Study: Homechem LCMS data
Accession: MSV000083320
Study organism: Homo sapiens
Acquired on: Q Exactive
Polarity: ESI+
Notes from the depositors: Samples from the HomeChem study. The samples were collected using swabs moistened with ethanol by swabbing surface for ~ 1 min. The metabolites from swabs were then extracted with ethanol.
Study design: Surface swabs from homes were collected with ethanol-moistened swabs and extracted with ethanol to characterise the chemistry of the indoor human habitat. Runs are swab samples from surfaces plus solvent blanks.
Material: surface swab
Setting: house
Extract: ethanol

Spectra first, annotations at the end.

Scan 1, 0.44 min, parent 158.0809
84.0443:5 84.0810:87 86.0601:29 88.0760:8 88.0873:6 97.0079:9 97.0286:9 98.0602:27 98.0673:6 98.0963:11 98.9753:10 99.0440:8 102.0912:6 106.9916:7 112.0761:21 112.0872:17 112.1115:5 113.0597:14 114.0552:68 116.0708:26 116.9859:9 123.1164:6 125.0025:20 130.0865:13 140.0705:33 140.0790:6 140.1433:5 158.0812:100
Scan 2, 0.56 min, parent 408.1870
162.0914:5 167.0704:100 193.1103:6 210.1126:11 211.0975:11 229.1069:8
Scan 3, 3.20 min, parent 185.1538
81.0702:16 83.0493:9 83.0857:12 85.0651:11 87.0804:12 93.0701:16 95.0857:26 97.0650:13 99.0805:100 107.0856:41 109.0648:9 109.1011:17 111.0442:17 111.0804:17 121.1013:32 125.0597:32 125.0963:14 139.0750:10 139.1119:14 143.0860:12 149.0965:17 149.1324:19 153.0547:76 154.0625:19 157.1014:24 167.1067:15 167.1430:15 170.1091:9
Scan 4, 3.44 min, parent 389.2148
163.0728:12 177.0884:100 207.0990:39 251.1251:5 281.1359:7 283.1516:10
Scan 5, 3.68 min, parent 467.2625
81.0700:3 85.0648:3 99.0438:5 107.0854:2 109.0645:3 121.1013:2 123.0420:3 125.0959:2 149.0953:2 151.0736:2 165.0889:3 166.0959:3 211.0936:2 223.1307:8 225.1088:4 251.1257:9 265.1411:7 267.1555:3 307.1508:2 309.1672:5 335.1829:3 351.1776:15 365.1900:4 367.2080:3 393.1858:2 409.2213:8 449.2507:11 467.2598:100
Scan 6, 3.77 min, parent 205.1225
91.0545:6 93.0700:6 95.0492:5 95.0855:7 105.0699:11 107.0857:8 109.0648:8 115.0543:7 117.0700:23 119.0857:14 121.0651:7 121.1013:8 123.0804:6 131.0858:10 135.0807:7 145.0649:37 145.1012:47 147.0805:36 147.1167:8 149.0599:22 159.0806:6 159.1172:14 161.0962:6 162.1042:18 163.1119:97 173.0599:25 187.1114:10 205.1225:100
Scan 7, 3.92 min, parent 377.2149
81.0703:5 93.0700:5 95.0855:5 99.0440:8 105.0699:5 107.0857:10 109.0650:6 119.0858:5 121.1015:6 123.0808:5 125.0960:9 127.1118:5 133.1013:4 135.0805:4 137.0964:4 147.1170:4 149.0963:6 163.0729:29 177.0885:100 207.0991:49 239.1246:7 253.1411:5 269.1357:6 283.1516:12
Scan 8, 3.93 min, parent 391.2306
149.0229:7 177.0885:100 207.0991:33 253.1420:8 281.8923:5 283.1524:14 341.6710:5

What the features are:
1 (158.0809): Composition C7H12NO3+; not identified further. Estimated probability 0.97.
Assigned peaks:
158.0812: precursor
140.0705: C7H10NO2+
130.0865: C6H12NO2+
116.0708: C5H10NO2+
114.0552: C5H8NO2+
113.0597: C6H9O2+
112.0761: C6H10NO+
102.0912: C5H12NO+
99.0440: C5H7O2+
98.0602: C5H8NO+
97.0286: C5H5O2+
88.0760: C4H10NO+
86.0601: C4H8NO+
84.0810: C5H10N+
84.0443: C4H6NO+
2 (408.1870): Tentative composition C17H30NO10+.
Assigned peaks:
229.1069: C11H17O5+
211.0975: C11H15O4+
210.1126: C11H16NO3+
167.0704: C9H11O3+
162.0914: C10H12NO+
Chance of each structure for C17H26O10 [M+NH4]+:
COc1cc(CC(O)CO)cc(OC)c1OC1OC(CO)C(O)C(O)C1O, p=0.21
none of these, p=0.79
3 (185.1538): Ion C11H21O2+, likely [M+H]+ of C11H20O2; structure open.
Assigned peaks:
167.1430: C11H19O+
149.1324: C11H17+
139.1119: C9H15O+
111.0804: C7H11O+
109.1011: C8H13+
107.0856: C8H11+
99.0805: C6H11O+
97.0650: C6H9O+
95.0857: C7H11+
93.0701: C7H9+
87.0804: C5H11O+
85.0651: C5H9O+
83.0857: C6H11+
83.0493: C5H7O+
81.0702: C6H9+
4 (389.2148): Level 3: related to the [M+H]+ ion of a known compound, COCN(CO)c1nc(N(COC)COC)nc(N(COC)COC)n1, with +C (+12.0000 Da). Likely C15H28N6O6, observed as [M+H]+.
Assigned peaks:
283.1516: C11H19N6O3+
251.1251: C9H19N2O6+
207.0990: C8H11N6O+
177.0884: C7H9N6+
163.0728: C6H7N6+
5 (467.2625): Ion C23H40NaO8+, likely [M+Na]+ of C23H40O8; structure open. Estimated probability 0.95.
Assigned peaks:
467.2598: precursor
449.2507: C23H38NaO7+
367.2080: C18H32NaO6+
351.1776: C17H28NaO6+
335.1829: C17H28NaO5+
309.1672: C15H26NaO5+
307.1508: C15H24NaO5+
265.1411: C13H22NaO4+
251.1257: C12H20NaO4+
223.1307: C11H20NaO3+
211.0936: C9H16NaO4+
165.0889: C8H14NaO2+
151.0736: C7H12NaO2+
149.0953: C10H13O+
123.0420: C5H8NaO2+
109.0645: C7H9O+
107.0854: C8H11+
99.0438: C5H7O2+
85.0648: C5H9O+
81.0700: C6H9+
6 (205.1225): Composition C13H17O2+; not identified further. Estimated probability 1.00.
Assigned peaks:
205.1225: precursor
187.1114: C13H15O+
163.1119: C11H15O+
162.1042: C11H14O+•
161.0962: C11H13O+
159.1172: C12H15+
159.0806: C11H11O+
149.0599: C9H9O2+
147.1167: C11H15+
147.0805: C10H11O+
145.1012: C11H13+
145.0649: C10H9O+
135.0807: C9H11O+
131.0858: C10H11+
123.0804: C8H11O+
121.0651: C8H9O+
119.0857: C9H11+
117.0700: C9H9+
115.0543: C9H7+
109.0648: C7H9O+
107.0857: C8H11+
105.0699: C8H9+
95.0855: C7H11+
95.0492: C6H7O+
93.0700: C7H9+
91.0545: C7H7+
7 (377.2149): C14H28N6O6, [M+H]+: COCN(CO)c1nc(N(COC)COC)nc(N(COC)COC)n1 or an isomer (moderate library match).
Assigned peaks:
283.1516: C11H19N6O3+
239.1246: C8H19N2O6+
207.0991: C8H11N6O+
177.0885: C7H9N6+
163.0729: C6H7N6+
149.0963: C10H13O+
135.0805: C9H11O+
133.1013: C10H13+
123.0808: C8H11O+
119.0858: C9H11+
109.0650: C7H9O+
107.0857: C8H11+
105.0699: C8H9+
99.0440: C5H7O2+
95.0855: C7H11+
93.0700: C7H9+
81.0703: C6H9+
8 (391.2306): C15H30N6O6, seen as [M+H]+; assigned to Hexa(methoxymethyl)melamine, COCN(COC)c1nc(N(COC)COC)nc(N(COC)COC)n1. Class: Organonitrogen compounds.
Assigned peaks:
283.1524: C13H21N3O4+•
207.0991: C8H11N6O+
177.0885: C7H9N6+
149.0229: C8H5O3+
Chance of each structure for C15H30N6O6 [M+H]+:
Hexa(methoxymethyl)melamine, COCN(COC)c1nc(N(COC)COC)nc(N(COC)COC)n1, p=0.93
none of these, p=0.07
